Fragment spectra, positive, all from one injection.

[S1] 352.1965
155.1066:100[C9H15O2+ loss of C6H15NO6] 137.0960:96[C9H13O+] 95.0859:72[C7H11+] 109.1013:44[C8H13+] 93.0704:22[C7H9+] 97.0652:12[C6H9O+] 119.0858:11[C9H11+] 85.0289:9[C4H5O2+] 173.1178:8[C9H17O3+ loss of C6H13NO5] 107.0858:8[C8H11+] 96.0893:7 79.0546:6[C6H7+] 95.0495:6[C6H7O+] 81.0705:4[C6H9+] 109.0654:4[C7H9O+] 111.0806:4[C7H11O+] 207.0653:4 153.1275:4[C10H17O+ loss of C5H13NO7] 99.0438:3 310.9979:3 97.0288:3[C5H5O2+] 113.0960:3
Annotation?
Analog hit: 2-(hydroxymethyl)-6-(6-hydroxy-6-methyl-3-propan-2-ylcyclohex-3-en-1-yl)oxyoxane-3,4,5-triol | CC(C)C1=CCC(C)(O)C(OC2OC(CO)C(O)C(O)C2O)C1 | [M+NH4]+ | delta +1.9793 | +O -CH2. Likely C15H26O8, observed as [M+NH4]+. Treat the relationship as a lead only. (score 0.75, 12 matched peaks). Elutes at 157 s.

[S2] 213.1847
177.1637:100[C13H21+ loss of 2 H2O] 121.1013:51 107.0858:26[C8H11+ loss of C5H14O2] 95.0859:25[C7H11+ loss of C6H14O2] 99.0808:15[C6H11O+ loss of C7H14O] 111.0807:11[C7H11O+ loss of C6H14O] 135.1168:11[C10H15+ loss of C3H10O2] 81.0704:9[C6H9+ loss of C7H16O2] 195.1742:9[C13H23O+ loss of H2O] 93.0703:7[C7H9+ loss of C6H16O2] 137.1325:7[C10H17+ loss of C3H8O2] 109.1014:6[C8H13+ loss of C5H12O2] 125.0961:6[C8H13O+ loss of C5H12O] 149.1324:5[C11H17+ loss of C2H8O2] 97.1016:5[C7H13+ loss of C6H12O2] 83.0860:5[C6H11+ loss of C7H14O2] 213.1844:4[precursor] 85.0653:3 113.0964:2 79.0547:2
What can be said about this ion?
Ion C13H25O2+, likely [M+H]+ of C13H24O2; structure open. Elutes at 204 s.

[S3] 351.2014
99.0808:100[C6H11O+] 97.0652:80[C6H9O+] 81.0704:68[C6H9+] 153.1273:52[C10H17O+ loss of C6H14O7] 107.0858:47[C8H11+] 93.0703:45[C7H9+] 135.1168:34[C10H15+] 109.1014:24[C8H13+] 95.0859:23[C7H11+] 171.1378:21[C10H19O2+ loss of C6H12O6] 79.0548:9[C6H7+] 85.0653:6[C5H9O+] 83.0860:5[C6H11+] 123.1170:5[C9H15+] 189.1483:4[C10H21O3+ loss of C6H10O5] 91.0545:3 85.0289:3 117.0913:3 111.0807:2 203.0527:2 83.0497:2
Identity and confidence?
Ion C16H31O8+, likely [M+H]+ of C16H30O8; structure open. Elutes at 174 s.

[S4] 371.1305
371.1304:100[precursor] 203.0522:26[C6H12NaO6+ loss of C9H12O3] 191.0691:20 177.0545:10[C10H9O3+ loss of C5H15NaO6] 149.0598:6[C9H9O2+] 309.2649:4 102.0844:2
Identity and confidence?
Ion C15H24NaO9+, likely [M+Na]+ of C15H24O9; structure open. Elutes at 78 s.
Ranked candidates for C15H24O9 [M+Na]+: Ajugol, CC1(O)CC(O)C2C=COC(OC3OC(CO)C(O)C(O)C3O)C21: 0.26; OCC1=CCC2(O)CCOC(OC3OC(CO)C(O)C(O)C3O)C12: 0.04; none of these: 0.70

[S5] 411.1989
411.1986:100[precursor] 381.1880:33[C18H30NaO7+ loss of CH2O] 203.0524:14[C6H12NaO6+] 231.0626:3 231.1361:2[C13H20NaO2+ loss of C6H12O6] 179.1427:2[C12H19O+] 161.1328:1 249.1474:1 199.0366:1 201.1258:1 121.1015:1 81.0705:1
Which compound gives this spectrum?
Ion C19H32NaO8+, likely [M+Na]+ of C19H32O8; structure open. Elutes at 205 s.

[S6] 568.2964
173.1324:100[C13H17+] 209.1535:99[C13H21O2+] 191.1429:83[C13H19O+] 133.1012:61[C10H13+] 227.1639:48[C13H23O3+] 175.1482:38[C13H19+] 153.0909:30[C9H13O2+] 109.1014:26[C8H13+] 95.0496:24[C6H7O+] 147.1166:22[C11H15+] 131.0856:20[C10H11+] 109.0651:19[C7H9O+] 85.0289:19[C4H5O2+] 135.1167:18[C10H15+] 119.0857:15[C9H11+] 121.1015:14[C9H13+] 149.1320:14[C11H17+] 107.0858:13[C8H11+] 97.0652:13[C6H9O+] 139.1116:11[C9H15O+] 135.0806:10[C9H11O+] 83.0496:10[C5H7O+]
What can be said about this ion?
Ion C25H46NO13+, likely [M+NH4]+ of C25H42O13; structure open. Elutes at 162 s.

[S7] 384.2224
169.1221:100[C10H17O2+] 93.0703:88[C7H9+] 151.1116:86[C10H15O+] 81.0704:85[C6H9+] 123.1170:71[C9H15+] 111.0807:40[C7H11O+] 187.1327:39[C10H19O3+ loss of C6H15NO6] 133.1012:39[C10H13+] 109.1014:30[C8H13+] 107.0857:26[C8H11+] 139.1118:26[C9H15O+] 121.1012:20[C9H13+] 105.0704:18[C8H9+] 157.1220:14[C9H17O2+] 111.1171:10[C8H15+] 91.0546:9[C7H7+] 95.0860:7[C7H11+] 109.0648:7[C7H9O+] 79.0548:6[C6H7+] 123.0807:6[C8H11O+] 95.0496:5[C6H7O+] 97.0655:5[C6H9O+]
Best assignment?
Ion C16H34NO9+, likely [M+NH4]+ of C16H30O9; structure open. Elutes at 130 s.

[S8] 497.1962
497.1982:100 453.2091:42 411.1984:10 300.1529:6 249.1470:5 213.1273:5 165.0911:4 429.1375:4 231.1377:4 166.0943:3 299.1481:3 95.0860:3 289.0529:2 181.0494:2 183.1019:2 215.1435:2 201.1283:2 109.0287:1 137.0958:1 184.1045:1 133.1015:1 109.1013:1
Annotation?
No annotation. Elutes at 209 s.

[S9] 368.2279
171.1378:100[C10H19O2+ loss of C6H15NO6] 109.1014:59[C8H13+] 127.1118:54[C8H15O+] 99.0808:31[C6H11O+] 153.1272:28[C10H17O+] 97.0652:25[C6H9O+] 81.0704:17[C6H9+] 107.0858:11[C8H11+] 135.1168:11[C10H15+] 93.0703:10[C7H9+] 155.1428:7[C10H19O+] 83.0859:6[C6H11+] 95.0860:6[C7H11+] 189.1486:4[C10H21O3+ loss of C6H13NO5] 111.0805:4[C7H11O+] 85.0290:4 171.1015:3
Identity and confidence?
Ion C16H34NO8+, likely [M+NH4]+ of C16H30O8; structure open. Elutes at 175 s.

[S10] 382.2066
121.1014:100[C9H13+] 81.0705:82[C6H9+] 109.0650:66[C7H9O+] 107.0858:65[C8H11+] 149.0961:64[C10H13O+] 167.1066:61[C10H15O2+] 137.0962:46[C9H13O+] 93.0703:42[C7H9+] 131.0854:37[C10H11+] 97.0652:32[C6H9O+] 185.1176:30[C10H17O3+ loss of C6H15NO6] 85.0290:29[C4H5O2+] 99.0446:25[C5H7O2+] 79.0547:21[C6H7+] 95.0861:17[C7H11+] 123.0806:15[C8H11O+] 91.0545:14[C7H7+] 119.0858:13[C9H11+] 127.0393:13[C6H7O3+] 125.0964:12[C8H13O+] 95.0495:12[C6H7O+] 97.0288:12[C5H5O2+]
Which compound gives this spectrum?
Composition C16H32NO9+; not identified further. Elutes at 130 s.

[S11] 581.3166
203.1794:100[C15H23+] 135.1169:77[C10H15+] 221.1898:61[C15H25O+] 119.0857:59[C9H11+] 109.1015:41[C8H13+] 81.0704:38[C6H9+] 85.0290:37[C4H5O2+] 143.1066:36[C8H15O2+] 133.1014:36[C10H13+] 107.0858:36[C8H11+] 127.1118:33[C8H15O+] 147.1167:33[C11H15+] 95.0860:32[C7H11+] 123.1170:28[C9H15+] 161.1324:27[C12H17+] 105.0703:27[C8H9+] 93.0704:19[C7H9+] 145.0497:17[C6H9O4+] 121.1013:15[C9H13+] 127.0393:15[C6H7O3+] 149.1324:13[C11H17+] 97.0286:11[C5H5O2+]
What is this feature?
Ion C27H49O13+, likely [M+H]+ of C27H48O13; structure open. Elutes at 206 s.

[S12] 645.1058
293.0418:100[C15H10NaO5+] 469.0725:24 286.1729:12 199.0210:12[C6H8NaO6+] 285.1690:10 375.0531:8[C12H16NaO12+] 193.1227:7[C12H17O2+] 211.1341:5 194.1260:4 181.0490:4 268.1632:4 181.0108:3 212.1373:3 435.8359:3 214.8149:3 317.9231:3 504.9214:2 327.3932:2 81.0708:2
Which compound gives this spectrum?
Ion C27H26NaO17+, likely [M+Na]+ of C27H26O17; structure open. Elutes at 200 s.
Ranked candidates for C27H26O17 [M+Na]+: Clerodendrin, O=C(O)C1OC(OC2C(Oc3cc(O)c4c(=O)cc(-c5ccc(O)cc5)oc4c3)OC(C(=O)O)C(O)C2O)C(O)C(O)C1O: 0.12; none of these: 0.88

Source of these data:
Source: Stachytarpheta cayennensis
Instrument: Q Exactive
Preparation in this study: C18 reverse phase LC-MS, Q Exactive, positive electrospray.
Sample metadata: material: plant; extract: methanol-water (4:1); method: C18 reverse phase, positive mode, Q Exactive; latitude and longitude as deposited: 21.63 N, 158.04 W
Study: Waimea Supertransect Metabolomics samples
